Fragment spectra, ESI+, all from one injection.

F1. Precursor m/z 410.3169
81.0700 30.7 C6H9+ / 95.0855 17.9 C7H11+ / 109.1013 15.0 C8H13+ / 121.1012 12.4 C9H13+ / 150.0676 18.2 C9H10O2+• / 151.0754 100.0 C9H11O2+ / 189.0909 27.3 C12H13O2+ / 191.1067 39.3 C12H15O2+ / 203.1066 18.5 C13H15O2+ / 410.3162 19.5 precursor
Result: The ion is best explained as C28H42O2+. RT = 548 s

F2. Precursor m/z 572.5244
60.0449 95.9 C2H6NO+ / 83.0857 8.5 C6H11+ / 86.0601 12.2 C4H8NO+ / 252.2686 14.6 C17H34N+ / 264.2685 56.5 C18H34N+ / 265.2509 14.6 / 282.2788 100.0 C18H36NO+ / 300.2892 28.1 C18H38NO2+ / 536.5036 10.6 C34H66NO3+ loss of 2 H2O / 554.5143 39.6 C34H68NO4+ loss of H2O
Result: Composition C34H70NO5+; not identified further. Class: Sphingolipids. Estimated probability 1.00. RT = 551 s

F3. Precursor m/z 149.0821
51.0205 4.4 / 68.0497 5.6 C4H6N+ loss of C3H3N3 / 80.0614 4.8 / 107.0606 5.3 C6H7N2+ loss of CH2N2 / 108.0560 5.7 C5H6N3+ loss of C2H3N / 109.0762 7.1 C6H9N2+ loss of CN2 / 110.0836 5.9 / 149.0821 100.0 precursor
Result: Composition C7H9N4+; not identified further. Estimated probability 0.93. RT = 553 s

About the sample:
Sample origin: Homo sapiens
Acquired on: Q Exactive
Preparation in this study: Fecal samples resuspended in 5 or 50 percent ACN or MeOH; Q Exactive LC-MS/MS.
Sample metadata: material: feces; extract: 5% acetonitrile
Title: Fecal characterization test dataset
